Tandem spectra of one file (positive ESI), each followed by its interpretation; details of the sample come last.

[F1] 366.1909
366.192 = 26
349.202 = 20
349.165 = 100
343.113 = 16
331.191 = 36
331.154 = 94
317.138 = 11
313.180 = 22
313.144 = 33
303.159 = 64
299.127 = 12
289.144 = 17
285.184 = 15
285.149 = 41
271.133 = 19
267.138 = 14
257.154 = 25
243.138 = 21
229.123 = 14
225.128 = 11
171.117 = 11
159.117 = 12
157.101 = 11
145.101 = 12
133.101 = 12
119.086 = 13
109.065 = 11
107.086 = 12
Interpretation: C19H28NO6+; most likely C19H24O6 as [M+NH4]+. No structure assigned. Retention 420 s.
Peaks:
- 107.086 C8H11+
- 109.065 C7H9O+
- 119.086 C9H11+
- 157.101 C12H13+
- 159.117 C12H15+
- 171.117 C13H15+
- 225.128 C16H17O+
- 229.123 C15H17O2+
- 243.138 C16H19O2+
- 257.154 C17H21O2+
- 267.138 C18H19O2+ (CH9NO4 lost)
- 271.133 C17H19O3+ (C2H9NO3 lost)
- 285.149 C18H21O3+ (CH7NO3 lost)
- 289.144 C17H21O4+ (C2H7NO2 lost)
- 303.159 C18H23O4+ (CH5NO2 lost)
- 313.144 C19H21O4+ (2 H2O + NH3 lost)
- 317.138 C18H21O5+ (CH7NO lost)
- 331.154 C19H23O5+ (H2O + NH3 lost)
- 349.165 C19H25O6+ (NH3 lost)
- 366.192 precursor

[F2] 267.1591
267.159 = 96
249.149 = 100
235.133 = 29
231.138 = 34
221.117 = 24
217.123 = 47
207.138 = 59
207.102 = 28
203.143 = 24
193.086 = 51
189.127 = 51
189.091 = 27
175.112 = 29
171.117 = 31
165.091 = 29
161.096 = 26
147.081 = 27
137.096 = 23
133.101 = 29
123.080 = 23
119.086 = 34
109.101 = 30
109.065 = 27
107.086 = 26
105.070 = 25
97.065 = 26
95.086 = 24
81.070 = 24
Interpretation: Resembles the [M+H]+ spectrum of parthenolide (C=C1C(=O)OC2C1CCC(C)=CCCC1(C)OC21, m/z 249.1485); the precursor differs by +H2O. Ion formula C15H23O4+. The scaffold is a hypothesis. Retention 421 s.
Peaks:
- 81.070 C6H9+
- 95.086 C7H11+
- 97.065 C6H9O+
- 105.070 C8H9+
- 107.086 C8H11+
- 109.065 C7H9O+
- 109.101 C8H13+
- 119.086 C9H11+
- 123.080 C8H11O+
- 137.096 C9H13O+
- 147.081 C10H11O+
- 161.096 C11H13O+
- 165.091 C10H13O2+
- 171.117 C13H15+ (C2H8O4 lost)
- 175.112 C12H15O+ (C3H8O3 lost)
- 189.091 C12H13O2+ (C3H10O2 lost)
- 189.127 C13H17O+ (C2H6O3 lost)
- 193.086 C11H13O3+ (C4H10O lost)
- 203.143 C14H19O+ (CH2O2 + H2O lost)
- 207.102 C12H15O3+ (C3H8O lost)
- 207.138 C13H19O2+ (C2H4O2 lost)
- 221.117 C13H17O3+ (C2H6O lost)
- 231.138 C15H19O2+ (2 H2O lost)
- 249.149 C15H21O3+ (H2O lost)
- 267.159 precursor

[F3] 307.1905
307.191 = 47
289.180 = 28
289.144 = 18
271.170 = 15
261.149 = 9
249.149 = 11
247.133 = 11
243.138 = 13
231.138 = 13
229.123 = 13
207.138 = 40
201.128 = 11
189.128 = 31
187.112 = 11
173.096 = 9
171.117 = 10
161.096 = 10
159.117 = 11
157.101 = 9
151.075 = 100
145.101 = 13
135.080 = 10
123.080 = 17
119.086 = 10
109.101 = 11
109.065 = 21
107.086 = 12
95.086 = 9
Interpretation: Ion formula C18H27O4+; adduct and structure open. Retention 422 s.
Peaks:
- 95.086 C7H11+
- 107.086 C8H11+
- 109.065 C7H9O+
- 109.101 C8H13+
- 119.086 C9H11+
- 123.080 C8H11O+
- 151.075 C9H11O2+
- 157.101 C12H13+
- 159.117 C12H15+
- 161.096 C11H13O+
- 171.117 C13H15+
- 173.096 C12H13O+
- 187.112 C13H15O+
- 189.128 C13H17O+
- 201.128 C14H17O+
- 207.138 C13H19O2+
- 229.123 C15H17O2+ (C3H10O2 lost)
- 231.138 C15H19O2+ (C3H8O2 lost)
- 243.138 C16H19O2+ (C2H8O2 lost)
- 247.133 C15H19O3+ (C3H8O lost)
- 249.149 C15H21O3+ (C3H6O lost)
- 261.149 C16H21O3+ (C2H6O lost)
- 271.170 C18H23O2+ (2 H2O lost)
- 289.180 C18H25O3+ (H2O lost)
- 307.191 precursor

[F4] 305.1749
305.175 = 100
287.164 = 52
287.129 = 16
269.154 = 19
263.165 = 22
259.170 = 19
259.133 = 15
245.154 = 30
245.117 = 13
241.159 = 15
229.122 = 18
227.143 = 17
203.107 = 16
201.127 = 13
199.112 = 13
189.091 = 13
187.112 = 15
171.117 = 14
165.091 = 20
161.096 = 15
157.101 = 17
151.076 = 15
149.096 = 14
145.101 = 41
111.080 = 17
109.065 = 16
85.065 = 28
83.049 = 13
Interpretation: Ion formula C18H25O4+; adduct and structure open. Retention 423 s.
Peaks:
- 83.049 C5H7O+
- 85.065 C5H9O+
- 109.065 C7H9O+
- 111.080 C7H11O+
- 149.096 C10H13O+
- 151.076 C9H11O2+
- 157.101 C12H13+
- 161.096 C11H13O+
- 165.091 C10H13O2+
- 171.117 C13H15+
- 187.112 C13H15O+
- 189.091 C12H13O2+
- 199.112 C14H15O+
- 201.127 C14H17O+
- 203.107 C13H15O2+
- 227.143 C16H19O+ (C2H6O3 lost)
- 229.122 C15H17O2+ (C3H8O2 lost)
- 241.159 C17H21O+ (CH2O2 + H2O lost)
- 245.117 C15H17O3+ (C3H8O lost)
- 245.154 C16H21O2+ (C2H4O2 lost)
- 259.133 C16H19O3+ (C2H6O lost)
- 259.170 C17H23O2+ (CH2O2 lost)
- 263.165 C16H23O3+ (C2H2O lost)
- 269.154 C18H21O2+ (2 H2O lost)
- 287.164 C18H23O3+ (H2O lost)
- 305.175 precursor

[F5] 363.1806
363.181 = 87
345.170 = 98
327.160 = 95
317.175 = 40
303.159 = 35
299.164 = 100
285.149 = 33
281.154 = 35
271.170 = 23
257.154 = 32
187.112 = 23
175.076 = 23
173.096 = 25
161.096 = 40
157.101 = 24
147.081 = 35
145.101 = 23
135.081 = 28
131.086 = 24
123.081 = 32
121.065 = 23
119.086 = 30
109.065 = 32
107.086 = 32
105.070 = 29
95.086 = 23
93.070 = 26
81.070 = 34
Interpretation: Ion formula C20H27O6+; adduct and structure open. Retention 423 s.
Peaks:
- 81.070 C6H9+
- 93.070 C7H9+
- 95.086 C7H11+
- 105.070 C8H9+
- 107.086 C8H11+
- 109.065 C7H9O+
- 119.086 C9H11+
- 121.065 C8H9O+
- 123.081 C8H11O+
- 147.081 C10H11O+
- 157.101 C12H13+
- 161.096 C11H13O+
- 173.096 C12H13O+
- 175.076 C11H11O2+
- 187.112 C13H15O+
- 257.154 C17H21O2+
- 271.170 C18H23O2+ (C2H4O4 lost)
- 281.154 C19H21O2+ (CH6O4 lost)
- 285.149 C18H21O3+ (C2H6O3 lost)
- 299.164 C19H23O3+ (CH2O2 + H2O lost)
- 303.159 C18H23O4+ (C2H4O2 lost)
- 317.175 C19H25O4+ (CH2O2 lost)
- 327.160 C20H23O4+ (2 H2O lost)
- 345.170 C20H25O5+ (H2O lost)
- 363.181 precursor

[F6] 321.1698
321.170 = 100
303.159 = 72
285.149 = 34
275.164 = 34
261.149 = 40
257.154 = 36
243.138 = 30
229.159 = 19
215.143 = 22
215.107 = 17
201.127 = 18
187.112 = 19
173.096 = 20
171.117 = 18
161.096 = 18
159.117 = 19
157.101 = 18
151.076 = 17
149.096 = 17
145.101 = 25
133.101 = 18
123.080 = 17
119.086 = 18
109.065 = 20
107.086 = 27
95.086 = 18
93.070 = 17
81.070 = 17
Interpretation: C18H25O5+; most likely C18H24O5 as [M+H]+. No structure assigned. Retention 424 s.
Peaks:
- 81.070 C6H9+
- 93.070 C7H9+
- 95.086 C7H11+
- 107.086 C8H11+
- 109.065 C7H9O+
- 119.086 C9H11+
- 123.080 C8H11O+
- 149.096 C10H13O+
- 151.076 C9H11O2+
- 157.101 C12H13+
- 159.117 C12H15+
- 161.096 C11H13O+
- 171.117 C13H15+
- 173.096 C12H13O+
- 187.112 C13H15O+
- 201.127 C14H17O+
- 215.107 C14H15O2+
- 215.143 C15H19O+
- 229.159 C16H21O+ (C2H4O4 lost)
- 243.138 C16H19O2+ (C2H6O3 lost)
- 257.154 C17H21O2+ (CH2O2 + H2O lost)
- 261.149 C16H21O3+ (C2H4O2 lost)
- 275.164 C17H23O3+ (CH2O2 lost)
- 285.149 C18H21O3+ (2 H2O lost)
- 303.159 C18H23O4+ (H2O lost)
- 321.170 precursor

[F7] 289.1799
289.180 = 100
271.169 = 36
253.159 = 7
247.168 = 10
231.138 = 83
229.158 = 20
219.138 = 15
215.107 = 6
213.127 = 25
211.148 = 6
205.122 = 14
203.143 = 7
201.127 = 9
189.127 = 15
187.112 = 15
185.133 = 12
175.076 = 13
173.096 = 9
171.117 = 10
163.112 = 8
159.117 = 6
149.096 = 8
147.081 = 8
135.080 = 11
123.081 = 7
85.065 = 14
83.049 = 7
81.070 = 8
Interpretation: Ion formula C18H25O3+; adduct and structure open. Retention 425 s.
Peaks:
- 81.070 C6H9+
- 83.049 C5H7O+
- 85.065 C5H9O+
- 123.081 C8H11O+
- 147.081 C10H11O+
- 149.096 C10H13O+
- 159.117 C12H15+
- 163.112 C11H15O+
- 171.117 C13H15+
- 173.096 C12H13O+
- 175.076 C11H11O2+
- 185.133 C14H17+
- 187.112 C13H15O+
- 189.127 C13H17O+
- 201.127 C14H17O+ (C4H8O2 lost)
- 203.143 C14H19O+ (C4H6O2 lost)
- 205.122 C13H17O2+ (C5H8O lost)
- 211.148 C16H19+ (C2H6O3 lost)
- 213.127 C15H17O+ (C3H8O2 lost)
- 215.107 C14H15O2+ (C4H10O lost)
- 219.138 C14H19O2+ (C4H6O lost)
- 231.138 C15H19O2+ (C3H6O lost)
- 253.159 C18H21O+ (2 H2O lost)
- 271.169 C18H23O2+ (H2O lost)
- 289.180 precursor

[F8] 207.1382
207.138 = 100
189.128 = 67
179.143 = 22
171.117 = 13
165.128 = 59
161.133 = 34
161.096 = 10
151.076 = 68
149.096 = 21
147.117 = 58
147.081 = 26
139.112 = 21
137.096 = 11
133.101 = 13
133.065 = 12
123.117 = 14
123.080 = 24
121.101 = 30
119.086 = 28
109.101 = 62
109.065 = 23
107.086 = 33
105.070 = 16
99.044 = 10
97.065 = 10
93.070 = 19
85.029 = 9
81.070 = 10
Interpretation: Ion formula C13H19O2+; adduct and structure open. Retention 427 s.
Peaks:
- 81.070 C6H9+
- 85.029 C4H5O2+
- 93.070 C7H9+
- 97.065 C6H9O+
- 99.044 C5H7O2+
- 105.070 C8H9+
- 107.086 C8H11+
- 109.065 C7H9O+ (C6H10O lost)
- 109.101 C8H13+ (C5H6O2 lost)
- 119.086 C9H11+ (C4H8O2 lost)
- 123.080 C8H11O+ (C5H8O lost)
- 123.117 C9H15+ (C4H4O2 lost)
- 133.065 C9H9O+ (C4H10O lost)
- 137.096 C9H13O+ (C4H6O lost)
- 139.112 C9H15O+ (C4H4O lost)
- 147.081 C10H11O+ (C3H8O lost)
- 147.117 C11H15+ (C2H4O2 lost)
- 149.096 C10H13O+ (C3H6O lost)
- 151.076 C9H11O2+ (C4H8 lost)
- 161.096 C11H13O+ (C2H6O lost)
- 161.133 C12H17+ (CH2O2 lost)
- 165.128 C11H17O+ (C2H2O lost)
- 171.117 C13H15+ (2 H2O lost)
- 179.143 C12H19O+ (CO lost)
- 189.128 C13H17O+ (H2O lost)
- 207.138 precursor

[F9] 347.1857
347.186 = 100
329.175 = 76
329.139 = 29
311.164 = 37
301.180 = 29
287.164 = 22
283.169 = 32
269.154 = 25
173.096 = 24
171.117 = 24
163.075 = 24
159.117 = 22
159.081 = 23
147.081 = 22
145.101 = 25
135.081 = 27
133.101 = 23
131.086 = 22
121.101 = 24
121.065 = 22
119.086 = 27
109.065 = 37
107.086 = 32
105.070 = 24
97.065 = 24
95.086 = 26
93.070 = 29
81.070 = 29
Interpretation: Ion formula C20H27O5+; adduct and structure open. Retention 428 s.
Peaks:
- 81.070 C6H9+
- 93.070 C7H9+
- 95.086 C7H11+
- 97.065 C6H9O+
- 105.070 C8H9+
- 107.086 C8H11+
- 109.065 C7H9O+
- 119.086 C9H11+
- 121.065 C8H9O+
- 147.081 C10H11O+
- 159.081 C11H11O+
- 159.117 C12H15+
- 163.075 C10H11O2+
- 171.117 C13H15+
- 173.096 C12H13O+
- 269.154 C18H21O2+ (C2H6O3 lost)
- 283.169 C19H23O2+ (CH2O2 + H2O lost)
- 287.164 C18H23O3+ (C2H4O2 lost)
- 301.180 C19H25O3+ (CH2O2 lost)
- 311.164 C20H23O3+ (2 H2O lost)
- 329.175 C20H25O4+ (H2O lost)
- 347.186 precursor

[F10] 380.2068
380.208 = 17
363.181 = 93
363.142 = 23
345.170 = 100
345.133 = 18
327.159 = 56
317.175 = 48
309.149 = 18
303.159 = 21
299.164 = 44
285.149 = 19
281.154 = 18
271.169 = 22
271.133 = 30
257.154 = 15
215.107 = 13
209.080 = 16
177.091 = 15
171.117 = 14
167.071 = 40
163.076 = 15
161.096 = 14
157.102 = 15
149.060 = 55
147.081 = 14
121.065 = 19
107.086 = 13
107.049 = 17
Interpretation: C20H30NO6+; most likely C20H26O6 as [M+NH4]+. No structure assigned. Retention 428 s.
Peaks:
- 107.049 C7H7O+
- 107.086 C8H11+
- 121.065 C8H9O+
- 147.081 C10H11O+
- 149.060 C9H9O2+
- 157.102 C12H13+
- 161.096 C11H13O+
- 163.076 C10H11O2+
- 167.071 C9H11O3+
- 171.117 C13H15+
- 177.091 C11H13O2+
- 209.080 C11H13O4+
- 215.107 C14H15O2+
- 257.154 C17H21O2+
- 271.133 C17H19O3+
- 271.169 C18H23O2+
- 281.154 C19H21O2+ (CH9NO4 lost)
- 285.149 C18H21O3+ (C2H9NO3 lost)
- 299.164 C19H23O3+ (CH7NO3 lost)
- 303.159 C18H23O4+ (C2H7NO2 lost)
- 309.149 C20H21O3+ (H9NO3 lost)
- 317.175 C19H25O4+ (CH5NO2 lost)
- 327.159 C20H23O4+ (2 H2O + NH3 lost)
- 345.170 C20H25O5+ (H2O + NH3 lost)
- 363.181 C20H27O6+ (NH3 lost)
- 380.208 precursor

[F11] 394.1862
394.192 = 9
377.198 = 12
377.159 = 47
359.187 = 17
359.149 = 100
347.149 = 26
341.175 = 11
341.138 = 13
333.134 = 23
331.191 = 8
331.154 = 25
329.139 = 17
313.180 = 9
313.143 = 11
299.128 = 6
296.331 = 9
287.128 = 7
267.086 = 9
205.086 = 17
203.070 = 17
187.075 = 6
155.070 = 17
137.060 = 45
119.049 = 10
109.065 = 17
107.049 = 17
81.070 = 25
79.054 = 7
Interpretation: C20H28NO7+; most likely C20H24O7 as [M+NH4]+. No structure assigned. Retention 429 s.
Peaks:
- 79.054 C6H7+
- 81.070 C6H9+
- 107.049 C7H7O+
- 109.065 C7H9O+
- 119.049 C8H7O+
- 137.060 C8H9O2+
- 155.070 C8H11O3+
- 187.075 C12H11O2+
- 203.070 C12H11O3+
- 205.086 C12H13O3+
- 267.086 C13H15O6+
- 287.128 C17H19O4+
- 299.128 C18H19O4+ (C2H9NO3 lost)
- 313.143 C19H21O4+ (CH7NO3 lost)
- 329.139 C19H21O5+ (CH7NO2 lost)
- 331.154 C19H23O5+ (CH5NO2 lost)
- 333.134 C18H21O6+ (C2H7NO lost)
- 341.138 C20H21O5+ (2 H2O + NH3 lost)
- 347.149 C19H23O6+ (CH5NO lost)
- 359.149 C20H23O6+ (H2O + NH3 lost)
- 377.159 C20H25O7+ (NH3 lost)

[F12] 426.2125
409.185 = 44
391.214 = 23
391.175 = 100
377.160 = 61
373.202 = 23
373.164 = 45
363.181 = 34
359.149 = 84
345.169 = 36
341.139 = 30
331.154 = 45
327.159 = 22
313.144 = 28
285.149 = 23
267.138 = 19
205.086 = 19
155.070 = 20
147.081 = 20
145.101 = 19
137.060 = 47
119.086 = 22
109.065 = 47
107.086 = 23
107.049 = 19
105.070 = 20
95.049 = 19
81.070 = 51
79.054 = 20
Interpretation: C21H32NO8+; most likely C21H28O8 as [M+NH4]+. No structure assigned. Retention 429 s.
Peaks:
- 79.054 C6H7+
- 81.070 C6H9+
- 95.049 C6H7O+
- 105.070 C8H9+
- 107.049 C7H7O+
- 107.086 C8H11+
- 109.065 C7H9O+
- 119.086 C9H11+
- 137.060 C8H9O2+
- 147.081 C10H11O+
- 155.070 C8H11O3+
- 205.086 C12H13O3+
- 267.138 C18H19O2+
- 285.149 C18H21O3+
- 313.144 C19H21O4+
- 327.159 C20H23O4+ (CH9NO4 lost)
- 331.154 C19H23O5+ (C2H9NO3 lost)
- 341.139 C20H21O5+ (CH11NO3 lost)
- 345.169 C20H25O5+ (CH7NO3 lost)
- 359.149 C20H23O6+ (CH9NO2 lost)
- 363.181 C20H27O6+ (CH5NO2 lost)
- 373.164 C21H25O6+ (2 H2O + NH3 lost)
- 377.160 C20H25O7+ (CH7NO lost)
- 391.175 C21H27O7+ (H2O + NH3 lost)
- 409.185 C21H29O8+ (NH3 lost)

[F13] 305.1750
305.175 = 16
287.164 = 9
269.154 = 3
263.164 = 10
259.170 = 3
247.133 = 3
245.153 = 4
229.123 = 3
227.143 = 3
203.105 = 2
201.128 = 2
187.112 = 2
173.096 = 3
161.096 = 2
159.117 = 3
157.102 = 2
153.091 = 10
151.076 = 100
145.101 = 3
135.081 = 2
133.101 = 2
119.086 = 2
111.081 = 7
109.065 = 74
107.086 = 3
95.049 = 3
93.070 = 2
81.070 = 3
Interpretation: Ion formula C18H25O4+; adduct and structure open. Retention 430 s.
Peaks:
- 109.065 C7H9O+
- 111.081 C7H11O+
- 151.076 C9H11O2+
- 153.091 C9H13O2+
- 245.153 C16H21O2+ (C2H4O2 lost)
- 263.164 C16H23O3+ (C2H2O lost)
- 287.164 C18H23O3+ (H2O lost)
- 305.175 precursor

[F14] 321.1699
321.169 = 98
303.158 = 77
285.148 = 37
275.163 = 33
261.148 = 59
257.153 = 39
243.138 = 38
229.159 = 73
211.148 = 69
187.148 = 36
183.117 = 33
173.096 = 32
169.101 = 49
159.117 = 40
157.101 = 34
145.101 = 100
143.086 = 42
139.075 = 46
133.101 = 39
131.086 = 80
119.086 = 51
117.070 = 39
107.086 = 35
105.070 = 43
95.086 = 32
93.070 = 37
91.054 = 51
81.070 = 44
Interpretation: Ion formula C18H25O5+; adduct and structure open. Retention 430 s.
Peaks:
- 81.070 C6H9+
- 91.054 C7H7+
- 93.070 C7H9+
- 95.086 C7H11+
- 105.070 C8H9+
- 107.086 C8H11+
- 117.070 C9H9+
- 119.086 C9H11+
- 139.075 C8H11O2+
- 143.086 C11H11+
- 157.101 C12H13+
- 159.117 C12H15+
- 169.101 C13H13+
- 173.096 C12H13O+
- 183.117 C14H15+
- 187.148 C14H19+
- 211.148 C16H19+
- 229.159 C16H21O+ (C2H4O4 lost)
- 243.138 C16H19O2+ (C2H6O3 lost)
- 257.153 C17H21O2+ (CH2O2 + H2O lost)
- 261.148 C16H21O3+ (C2H4O2 lost)
- 285.148 C18H21O3+ (2 H2O lost)
- 321.169 precursor

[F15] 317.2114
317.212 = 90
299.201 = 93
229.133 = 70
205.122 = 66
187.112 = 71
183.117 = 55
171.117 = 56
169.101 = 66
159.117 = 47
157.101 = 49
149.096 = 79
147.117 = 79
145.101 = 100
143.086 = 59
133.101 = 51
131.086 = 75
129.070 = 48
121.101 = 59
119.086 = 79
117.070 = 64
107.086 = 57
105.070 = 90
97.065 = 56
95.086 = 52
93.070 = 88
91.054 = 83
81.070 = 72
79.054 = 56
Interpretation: Ion formula C20H29O3+; adduct and structure open. Retention 431 s.
Structure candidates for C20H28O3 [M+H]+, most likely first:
- 0.07 CCC=CC=COC=CC=CCC=CCC=CCCCC(=O)O
- 0.05 CC=CC1CC2OC2C1C=CCC=CCC=CCCCC(=O)O
- 0.88 none of these
Peaks:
- 79.054 C6H7+
- 81.070 C6H9+
- 91.054 C7H7+
- 93.070 C7H9+
- 95.086 C7H11+
- 97.065 C6H9O+
- 105.070 C8H9+
- 107.086 C8H11+
- 117.070 C9H9+
- 119.086 C9H11+
- 129.070 C10H9+
- 143.086 C11H11+
- 147.117 C11H15+
- 149.096 C10H13O+
- 157.101 C12H13+
- 159.117 C12H15+
- 169.101 C13H13+
- 171.117 C13H15+
- 183.117 C14H15+
- 187.112 C13H15O+
- 205.122 C13H17O2+
- 299.201 C20H27O2+ (H2O lost)
- 317.212 precursor

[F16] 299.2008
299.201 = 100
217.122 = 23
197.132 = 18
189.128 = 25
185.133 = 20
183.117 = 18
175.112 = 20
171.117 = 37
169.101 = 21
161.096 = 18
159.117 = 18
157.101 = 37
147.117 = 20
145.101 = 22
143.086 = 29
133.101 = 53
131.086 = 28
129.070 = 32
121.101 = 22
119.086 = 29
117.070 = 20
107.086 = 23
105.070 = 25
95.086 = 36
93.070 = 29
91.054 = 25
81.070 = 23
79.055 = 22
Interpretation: Ion formula C20H27O2+; adduct and structure open. May be an in-source fragment of F15. Retention 431 s.
Peaks:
- 79.055 C6H7+
- 81.070 C6H9+
- 91.054 C7H7+
- 93.070 C7H9+
- 95.086 C7H11+
- 105.070 C8H9+
- 107.086 C8H11+
- 117.070 C9H9+
- 119.086 C9H11+
- 129.070 C10H9+
- 143.086 C11H11+
- 147.117 C11H15+
- 157.101 C12H13+
- 159.117 C12H15+
- 161.096 C11H13O+
- 169.101 C13H13+
- 171.117 C13H15+
- 175.112 C12H15O+
- 183.117 C14H15+
- 185.133 C14H17+
- 189.128 C13H17O+
- 197.132 C15H17+
- 217.122 C14H17O2+ (C6H10 lost)
- 299.201 precursor

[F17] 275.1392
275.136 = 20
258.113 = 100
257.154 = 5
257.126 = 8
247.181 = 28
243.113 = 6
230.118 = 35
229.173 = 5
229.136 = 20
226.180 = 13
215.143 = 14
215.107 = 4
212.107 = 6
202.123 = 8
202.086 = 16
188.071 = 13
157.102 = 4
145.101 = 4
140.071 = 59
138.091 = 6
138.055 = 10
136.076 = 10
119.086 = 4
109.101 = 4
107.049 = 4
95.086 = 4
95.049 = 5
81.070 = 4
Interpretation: Ion formula C15H19N2O3+; adduct and structure open. Retention 432 s.
Peaks:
- 81.070 C6H9+
- 95.049 C6H7O+
- 107.049 C7H7O+
- 109.101 C8H13+
- 136.076 C8H10NO+
- 138.055 C7H8NO2+
- 138.091 C8H12NO+
- 140.071 C7H10NO2+
- 157.102 C12H13+
- 188.071 C11H10NO2+ (C4H9NO lost)
- 202.086 C12H12NO2+ (C3H7NO lost)
- 202.123 C13H16NO+ (C2H3NO2 lost)
- 212.107 C14H14NO+ (CH5NO2 lost)
- 215.107 C14H15O2+ (CH4N2O lost)
- 230.118 C14H16NO2+ (CH3NO lost)
- 243.113 C14H15N2O2+ (CH4O lost)
- 258.113 C15H16NO3+ (NH3 lost)

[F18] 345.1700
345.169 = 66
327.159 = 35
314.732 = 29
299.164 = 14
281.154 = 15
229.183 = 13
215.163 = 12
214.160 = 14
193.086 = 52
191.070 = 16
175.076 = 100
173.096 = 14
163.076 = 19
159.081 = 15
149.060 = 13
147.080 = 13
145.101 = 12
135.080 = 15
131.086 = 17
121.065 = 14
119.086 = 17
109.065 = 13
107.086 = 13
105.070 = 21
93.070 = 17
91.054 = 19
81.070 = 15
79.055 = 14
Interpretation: Ion formula C20H25O5+; adduct and structure open. Retention 433 s.
Peaks:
- 79.055 C6H7+
- 81.070 C6H9+
- 91.054 C7H7+
- 93.070 C7H9+
- 105.070 C8H9+
- 107.086 C8H11+
- 109.065 C7H9O+
- 119.086 C9H11+
- 121.065 C8H9O+
- 147.080 C10H11O+
- 149.060 C9H9O2+
- 159.081 C11H11O+
- 163.076 C10H11O2+
- 173.096 C12H13O+
- 175.076 C11H11O2+
- 191.070 C11H11O3+
- 193.086 C11H13O3+
- 281.154 C19H21O2+ (CH2O2 + H2O lost)
- 299.164 C19H23O3+ (CH2O2 lost)
- 327.159 C20H23O4+ (H2O lost)
- 345.169 precursor

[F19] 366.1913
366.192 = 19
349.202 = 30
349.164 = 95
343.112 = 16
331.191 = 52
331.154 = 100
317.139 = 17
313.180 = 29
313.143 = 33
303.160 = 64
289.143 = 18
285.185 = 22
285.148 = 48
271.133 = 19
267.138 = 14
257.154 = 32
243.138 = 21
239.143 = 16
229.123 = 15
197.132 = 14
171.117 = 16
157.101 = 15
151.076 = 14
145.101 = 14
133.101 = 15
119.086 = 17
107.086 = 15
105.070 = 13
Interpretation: C19H28NO6+; most likely C19H24O6 as [M+NH4]+. No structure assigned. Retention 433 s.
Peaks:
- 105.070 C8H9+
- 107.086 C8H11+
- 119.086 C9H11+
- 151.076 C9H11O2+
- 157.101 C12H13+
- 171.117 C13H15+
- 197.132 C15H17+
- 229.123 C15H17O2+
- 239.143 C17H19O+
- 243.138 C16H19O2+
- 257.154 C17H21O2+
- 267.138 C18H19O2+ (CH9NO4 lost)
- 271.133 C17H19O3+ (C2H9NO3 lost)
- 285.148 C18H21O3+ (CH7NO3 lost)
- 289.143 C17H21O4+ (C2H7NO2 lost)
- 303.160 C18H23O4+ (CH5NO2 lost)
- 313.143 C19H21O4+ (2 H2O + NH3 lost)
- 317.139 C18H21O5+ (CH7NO lost)
- 331.154 C19H23O5+ (H2O + NH3 lost)
- 349.164 C19H25O6+ (NH3 lost)
- 366.192 precursor

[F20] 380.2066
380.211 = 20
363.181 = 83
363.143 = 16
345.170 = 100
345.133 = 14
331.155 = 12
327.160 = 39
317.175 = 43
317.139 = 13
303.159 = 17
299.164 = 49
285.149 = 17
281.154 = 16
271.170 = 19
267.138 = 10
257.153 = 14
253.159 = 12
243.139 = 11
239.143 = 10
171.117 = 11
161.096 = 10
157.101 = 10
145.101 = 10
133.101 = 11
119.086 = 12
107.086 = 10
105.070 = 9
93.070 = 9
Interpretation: C20H30NO6+; most likely C20H26O6 as [M+NH4]+. No structure assigned. Retention 434 s.
Peaks:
- 93.070 C7H9+
- 105.070 C8H9+
- 107.086 C8H11+
- 119.086 C9H11+
- 157.101 C12H13+
- 161.096 C11H13O+
- 171.117 C13H15+
- 239.143 C17H19O+
- 243.139 C16H19O2+
- 253.159 C18H21O+
- 257.153 C17H21O2+
- 267.138 C18H19O2+
- 271.170 C18H23O2+
- 281.154 C19H21O2+ (CH9NO4 lost)
- 285.149 C18H21O3+ (C2H9NO3 lost)
- 299.164 C19H23O3+ (CH7NO3 lost)
- 303.159 C18H23O4+ (C2H7NO2 lost)
- 317.139 C18H21O5+ (C2H9NO lost)
- 317.175 C19H25O4+ (CH5NO2 lost)
- 327.160 C20H23O4+ (2 H2O + NH3 lost)
- 331.155 C19H23O5+ (CH7NO lost)
- 345.170 C20H25O5+ (H2O + NH3 lost)
- 363.181 C20H27O6+ (NH3 lost)
- 380.211 precursor

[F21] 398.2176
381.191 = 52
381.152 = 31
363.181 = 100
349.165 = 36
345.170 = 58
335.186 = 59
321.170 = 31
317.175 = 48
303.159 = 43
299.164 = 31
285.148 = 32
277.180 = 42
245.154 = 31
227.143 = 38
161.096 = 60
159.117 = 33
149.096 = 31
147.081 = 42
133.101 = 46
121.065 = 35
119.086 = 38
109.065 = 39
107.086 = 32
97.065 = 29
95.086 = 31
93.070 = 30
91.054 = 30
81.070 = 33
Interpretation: C20H32NO7+; most likely C20H28O7 as [M+NH4]+. No structure assigned. Retention 436 s.
Peaks:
- 81.070 C6H9+
- 91.054 C7H7+
- 93.070 C7H9+
- 95.086 C7H11+
- 97.065 C6H9O+
- 107.086 C8H11+
- 109.065 C7H9O+
- 119.086 C9H11+
- 121.065 C8H9O+
- 147.081 C10H11O+
- 149.096 C10H13O+
- 159.117 C12H15+
- 161.096 C11H13O+
- 245.154 C16H21O2+
- 277.180 C17H25O3+
- 285.148 C18H21O3+
- 299.164 C19H23O3+ (CH9NO4 lost)
- 303.159 C18H23O4+ (C2H9NO3 lost)
- 317.175 C19H25O4+ (CH7NO3 lost)
- 321.170 C18H25O5+ (C2H7NO2 lost)
- 335.186 C19H27O5+ (CH5NO2 lost)
- 345.170 C20H25O5+ (2 H2O + NH3 lost)
- 349.165 C19H25O6+ (CH7NO lost)
- 363.181 C20H27O6+ (H2O + NH3 lost)
- 381.191 C20H29O7+ (NH3 lost)

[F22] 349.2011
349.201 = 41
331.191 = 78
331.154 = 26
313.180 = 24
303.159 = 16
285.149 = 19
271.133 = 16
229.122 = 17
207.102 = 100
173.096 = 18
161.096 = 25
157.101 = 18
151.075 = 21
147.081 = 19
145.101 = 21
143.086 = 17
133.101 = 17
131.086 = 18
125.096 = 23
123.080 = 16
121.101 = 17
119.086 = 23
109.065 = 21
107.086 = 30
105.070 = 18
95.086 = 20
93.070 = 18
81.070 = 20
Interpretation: Ion formula C20H29O5+; adduct and structure open. Retention 436 s.
Peaks:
- 81.070 C6H9+
- 93.070 C7H9+
- 95.086 C7H11+
- 105.070 C8H9+
- 107.086 C8H11+
- 109.065 C7H9O+
- 119.086 C9H11+
- 123.080 C8H11O+
- 125.096 C8H13O+
- 143.086 C11H11+
- 147.081 C10H11O+
- 151.075 C9H11O2+
- 157.101 C12H13+
- 161.096 C11H13O+
- 173.096 C12H13O+
- 207.102 C12H15O3+
- 229.122 C15H17O2+
- 271.133 C17H19O3+ (C3H10O2 lost)
- 285.149 C18H21O3+ (C2H8O2 lost)
- 303.159 C18H23O4+ (C2H6O lost)
- 313.180 C20H25O3+ (2 H2O lost)
- 331.191 C20H27O4+ (H2O lost)
- 349.201 precursor

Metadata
Source given for the study: Ocean Environmental Samples
Instrument: Q Exactive
Study design: Ocean environmental samples from a CCE P2107 cruise were analysed by LC-MS on a Q Exactive, with domoic acid and related toxin standards.
Setting: ocean, CCE P2107 cruise
Method: Q Exactive
Data set: 220420 CCEP2107JA EnvMetabOrbi
Tags: Ocean
MassIVE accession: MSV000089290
